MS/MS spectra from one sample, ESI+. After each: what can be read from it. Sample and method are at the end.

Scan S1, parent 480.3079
339.2894 , 100 "C21H39O3+"; 480.3103 , 38 "C23H47NO7P+ precursor"; 340.2915 , 19; 462.2999 , 17; 308.2937 , 7 "C20H38NO+"; 419.2522 , 6 "C21H40O6P+ (loss of C2H7NO)"; 463.2991 , 5; 216.0632 , 4; 265.2517 , 2; 420.2545 , 2; 155.0081 , 2; 341.3021 , 2; 123.1137 , 2; 198.0554 , 1
What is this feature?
lysophosphatidylethanolamine; LPE 18:1; C23H46NO7P; [M+H]+. It comes off at 4.4 min.

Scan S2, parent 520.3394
520.3406 , 100 "C26H51NO7P+ precursor"; 184.0726 , 89 "C5H15NO4P+"; 104.1059 , 26 "C5H14NO+"; 502.3307 , 14; 185.0768 , 6; 337.2715 , 3; 124.9994 , 2; 258.1116 , 2; 481.2339 , 2; 503.3423 , 2
What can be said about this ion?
Fragments are those of a lysophosphatidylcholine. Mass fits LPC 18:2, C26H50NO7P, as [M+H]+. It comes off at 4.2 min.

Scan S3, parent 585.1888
293.0978 , 100 "C10H17N2O8+"; 160.0595 , 18 "C6H10NO4+"; 294.1013 , 13; 132.0642 , 4 "C5H10NO3+"; 161.0627 , 2; 295.1032 , 2; 247.0910 , 1
Best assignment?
The ion is C20H33N4O16+. Likely class: Carboxylic acids and derivatives. It comes off at 0.4 min.

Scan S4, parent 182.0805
136.0748 , 100 "C8H10NO+ (loss of CH2O2)"; 165.0535 , 77 "C9H9O3+ (loss of NH3)"; 182.0812 , 49 "C9H12NO3+ precursor"; 123.0430 , 19 "C7H7O2+ (loss of C2H5NO)"; 119.0484 , 19 "C8H7O+ (loss of CH5NO2)"; 147.0448 , 8; 137.0784 , 6; 166.0573 , 4; 164.9836 , 3; 124.0483 , 3; 155.0208 , 3; 105.9049 , 3; 106.9123 , 3; 166.9884 , 2
Identity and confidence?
[M+H]+, C9H11NO3, NC(Cc1ccc(O)cc1)C(=O)O, Tyrosine [level 2]. Class: Carboxylic acids and derivatives. It comes off at 0.4 min.

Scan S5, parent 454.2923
313.2735 , 100 "C19H37O3+"; 454.2914 , 34 "C21H45NO7P+ precursor"; 314.2776 , 23; 436.2809 , 15 "C21H43NO6P+ (loss of H2O)"; 155.0090 , 6 "C3H8O5P+"; 282.2814 , 6; 393.2340 , 5; 315.2781 , 3; 239.2361 , 3; 438.2912 , 3; 216.0618 , 2; 437.2896 , 2; 198.0529 , 2; 142.0262 , 2
Identity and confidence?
Level 3: LPE 16:0 | C21H44NO7P | [M+H]+. It comes off at 4.3 min.

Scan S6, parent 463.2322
287.1997 , 100 "C19H27O2+"; 191.1060 , 55 "C12H15O2+"; 205.1219 , 48 "C13H17O2+"; 463.2347 , 35 "C25H35O8+ precursor"; 141.0170 , 31 "C6H5O4+"; 288.2057 , 13; 159.0270 , 11; 217.1223 , 10 "C14H17O2+"; 245.1536 , 9 "C16H21O2+"; 231.1356 , 6; 367.1390 , 6 "C18H23O8+ (loss of C7H12)"; 206.1259 , 5; 203.1071 , 5; 165.0916 , 5
Which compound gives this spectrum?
The ion is C25H35O8+. It comes off at 3.8 min.

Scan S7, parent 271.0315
156.0106 , 100 "C6H6NO2S+ (piece *S(=O)(=O)c1ccc(N)cc1)"; 271.0316 , 39 "C9H11N4O2S2+ precursor"; 108.0442 , 11 "C6H6NO+"; 157.0134 , 9; 116.0275 , 3 "C3H6N3S+"; 158.0084 , 2 "C6H8NS2+"; 92.0481 , 1; 109.0457 , 1
What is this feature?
[M+H]+ of sulfamethizole (C9H10N4O2S2); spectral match. Cc1nnc(NS(=O)(=O)c2ccc(N)cc2)s1. Belongs to Benzene and substituted derivatives. It comes off at 2.5 min.

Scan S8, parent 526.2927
385.2751 , 100; 526.2938 , 80 "C27H45NO7P+ precursor"; 481.2309 , 37 "C25H38O7P+ (loss of C2H7N)"; 386.2825 , 28; 524.2763 , 25; 508.2889 , 23; 354.2749 , 17; 523.3592 , 11; 463.2175 , 11; 185.1272 , 9; 183.1194 , 9; 164.0149 , 8; 509.2979 , 8; 173.0140 , 7
What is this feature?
[M+H]+ of LPE 22:6, C27H44NO7P (rule-based lipid annotation). It comes off at 4.2 min.

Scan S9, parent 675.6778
338.3404 , 100 "C22H44NO+"; 339.3456 , 37; 641.4725 , 14; 321.3138 , 13 "C22H41O+"; 361.2284 , 9; 642.4692 , 8; 340.3490 , 8; 303.3033 , 6 "C22H39+"; 639.4603 , 5; 184.0781 , 5; 240.2338 , 4; 268.2547 , 4; 619.4852 , 3; 673.4896 , 3
Identity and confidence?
The ion is C44H87N2O2+. It comes off at 5.9 min.

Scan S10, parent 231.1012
185.0962 , 100 "C13H13O+ (loss of CH2O2)"; 231.1003 , 15 "C14H15O3+ precursor"; 186.0997 , 14; 170.0710 , 8; 153.0696 , 3; 154.0792 , 3; 155.0843 , 3; 158.0703 , 2; 169.0637 , 1; 129.0676 , 1
Identity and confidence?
C14H15O3+; most likely C14H14O3 as [M+H]+. No structure assigned. Likely class: Naphthalenes. It comes off at 3.6 min.

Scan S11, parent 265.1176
130.0494 , 100 "C5H8NO3+ (piece *C(CCC(N)=O)C(=O)O)"; 129.0650 , 17 "C5H9N2O2+"; 248.0892 , 16; 147.0769 , 14 "C5H11N2O3+ (piece *NC(CCC(N)=O)C(=O)O)"; 265.1212 , 13; 84.0445 , 10 "C4H6NO+"; 247.1030 , 7; 136.0729 , 7; 91.0530 , 6 "C7H7+ benzyl/tropylium"; 101.0687 , 5; 220.0918 , 5; 131.0520 , 5; 219.1168 , 4; 204.9877 , 3
Identity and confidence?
Phenylacetylglutamine, C13H16N2O4, [M+H]+, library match (level 2). SMILES NC(=O)CCC(NC(=O)Cc1ccccc1)C(=O)O. Belongs to Organic acids and derivatives > Carboxylic acids and derivatives. It comes off at 2.2 min.

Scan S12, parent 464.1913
288.1597 , 100 "C17H22NO3+"; 464.1913 , 47 "C23H30NO9+ precursor"; 203.0691 , 34 "C12H11O3+"; 289.1611 , 15; 204.0714 , 8; 290.1685 , 2; 137.0573 , 2; 169.9505 , 2; 316.9946 , 2; 103.0379 , 2; 289.1305 , 2; 425.8768 , 2; 177.0567 , 1; 228.9767 , 1
Best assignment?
C23H30NO9+; most likely C23H29NO9 as [M+H]+. No structure assigned. Likely class: Organooxygen compounds. It comes off at 3.0 min.
Ranked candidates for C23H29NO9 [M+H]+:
20% COc1cc(C=CC=CC(=O)N2CCCCC2)ccc1OC1OC(C(=O)O)C(O)C(O)C1O (in silico)
80% not listed

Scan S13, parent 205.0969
188.0707 , 100 "C11H10NO2+ (loss of NH3)"; 146.0598 , 18 "C9H8NO+ (loss of C2H5NO)"; 205.0972 , 10 "C11H13N2O2+ precursor"; 118.0643 , 9 "C8H8N+ (loss of C3H5NO2)"; 144.0835 , 8; 159.0899 , 7; 189.0729 , 6; 170.0583 , 4; 143.0748 , 4; 142.0609 , 3; 132.0788 , 3; 115.1507 , 2; 140.9973 , 2; 147.0625 , 2
Which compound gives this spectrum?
[M+H]+, C11H12N2O2, NC(Cc1c[nH]c2ccccc12)C(=O)O, Tryptophan [level 2] Could also be O=C(O)CNCc1c[nH]c2ccccc12. Compound class: Organoheterocyclic compounds > Indoles and derivatives. It comes off at 1.2 min.

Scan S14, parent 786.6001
184.0727 , 100 "C5H15NO4P+"; 786.5996 , 24 "C44H85NO8P+ precursor"; 784.5852 , 15; 185.0772 , 7; 783.5683 , 6; 619.4924 , 5; 782.5688 , 4; 124.9987 , 3; 339.2491 , 1; 186.0785 , 1; 620.4962 , 1
What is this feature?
Lipid: PC 36:2 (C44H84NO8P, [M+H]+). Sum composition; the individual chains are not resolved. It comes off at 6.0 min.

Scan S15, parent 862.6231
520.5095 , 100 "C34H66NO2+"; 264.2684 , 63 "C18H34N+"; 844.6112 , 35; 521.5135 , 24; 538.5200 , 22 "C34H68NO3+"; 845.6163 , 22 "C46H87NO12+•"; 502.4995 , 13; 265.2683 , 9; 282.2758 , 8; 846.6169 , 6; 682.5594 , 5 "C40H76NO7+"; 503.5050 , 5; 252.2683 , 4 "C17H34N+"; 522.5190 , 4
Annotation?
Hex2Cer 18:1;O2/16:0, C46H87NO13, [M+H]+ (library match). Compound class: dihexosylceramide. It comes off at 6.1 min.

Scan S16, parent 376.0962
228.0327 , 100 "C9H10NO4S+ (piece *S(=O)Cc1ncc(C(=O)O)c(OC)c1C)"; 149.0701 , 97 "C8H9N2O+ (piece *c1nc2cc(OC)ccc2[nH]1)"; 181.0727 , 38 "C9H11NO3+•"; 198.0767 , 18; 210.0234 , 18; 179.0278 , 17; 229.0393 , 10; 150.0569 , 7 "C5H12NO2S+"; 211.0254 , 7; 163.0653 , 7; 230.0311 , 7; 180.0631 , 7; 182.0760 , 5; 150.0740 , 5
Annotation?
C17H17N3O5S, [M+H]+, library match (level 2). SMILES COc1ccc2[nH]c(S(=O)Cc3ncc(C(=O)O)c(OC)c3C)nc2c1. It comes off at 2.6 min.

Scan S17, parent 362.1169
362.1175 , 100 "C17H20N3O4S+ precursor"; 298.1550 , 16 "C17H20N3O2+ (loss of O2S)"; 150.0900 , 14 "C9H12NO+"; 168.1015 , 14 "C9H14NO2+"; 149.0698 , 11 "C8H9N2O+"; 214.0528 , 8 "C9H12NO3S+"; 195.0221 , 6; 151.0981 , 4 "C9H13NO+•"; 166.0852 , 4 "C9H12NO2+"; 299.1577 , 2; 120.0804 , 2 "C8H10N+"; 136.0747 , 2 "C8H10NO+"; 283.1311 , 2; 215.0528 , 1
Which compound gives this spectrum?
C17H19N3O4S, [M+H]+: Omeprazole sulfone or an isomer (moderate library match). COc1ccc2[nH]c(S(=O)(=O)Cc3ncc(C)c(OC)c3C)nc2c1. Compound class: Benzimidazoles. It comes off at 3.0 min.

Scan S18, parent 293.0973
160.0599 , 100 "C6H10NO4+ (piece *CCN(CC(=O)O)CC(=O)O)"; 293.0983 , 38 "C10H17N2O8+ precursor"; 132.0647 , 27 "C5H10NO3+"; 161.0634 , 8; 247.0928 , 4 "C9H15N2O6+ (loss of CH2O2)"; 114.0544 , 2 "C5H8NO2+"; 133.0678 , 1; 88.0382 , 1 "C3H6NO2+"
Best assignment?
[M+H]+, C10H16N2O8, O=C(O)CN(CCN(CC(=O)O)CC(=O)O)CC(=O)O, EDTA [level 2]. (Organic acids and derivatives > Carboxylic acids and derivatives). It comes off at 0.3 min.

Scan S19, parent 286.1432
286.1441 , 100 "C17H20NO3+ precursor"; 201.0540 , 58 "C12H9O3+ (piece *C(=O)C=CC=Cc1ccc2c(c1)OCO2)"; 202.0587 , 6; 135.0443 , 4 "C8H7O2+"; 171.0457 , 3; 143.0491 , 2 "C10H7O+"; 173.0573 , 2; 172.0486 , 2; 203.0561 , 2; 86.0945 , 1; 159.0420 , 1; 151.0976 , 1; 242.9855 , 1; 136.0457 , 1
What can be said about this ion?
Putatively Piperine (C17H19NO3, [M+H]+): O=C(C=CC=Cc1ccc2c(c1)OCO2)N1CCCCC1. Class: Alkaloids and derivatives. It comes off at 3.9 min.

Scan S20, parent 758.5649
184.0734 , 100 "C5H15NO4P+"; 758.5634 , 37 "C42H81NO8P+ precursor"; 185.0738 , 9; 704.1095 , 3; 452.9394 , 3; 690.1328 , 3; 723.7433 , 2; 284.1281 , 2; 462.4672 , 2; 674.3342 , 2; 272.1583 , 2; 591.3060 , 2; 104.0975 , 2; 607.3627 , 2
Best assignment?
Level 3: PC 34:2 | C42H80NO8P | [M+H]+. It comes off at 4.5 min.

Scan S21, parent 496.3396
496.3407 , 100 "C24H51NO7P+ precursor"; 184.0727 , 68 "C5H15NO4P+"; 104.1069 , 23 "C5H14NO+"; 478.3345 , 8; 185.0759 , 5; 258.1112 , 4; 479.3328 , 3; 313.2747 , 2; 291.2496 , 1; 281.1089 , 1; 118.9675 , 1; 163.0135 , 1; 353.7355 , 1; 388.9930 , 1
Which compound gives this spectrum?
LPC 16:0, C24H50NO7P, [M+H]+; lysophosphatidylcholine by its class-specific fragments. It comes off at 4.3 min.

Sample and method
Sample origin: Homo sapiens
MS platform: maXis
Study: DrugMetabolism
Repository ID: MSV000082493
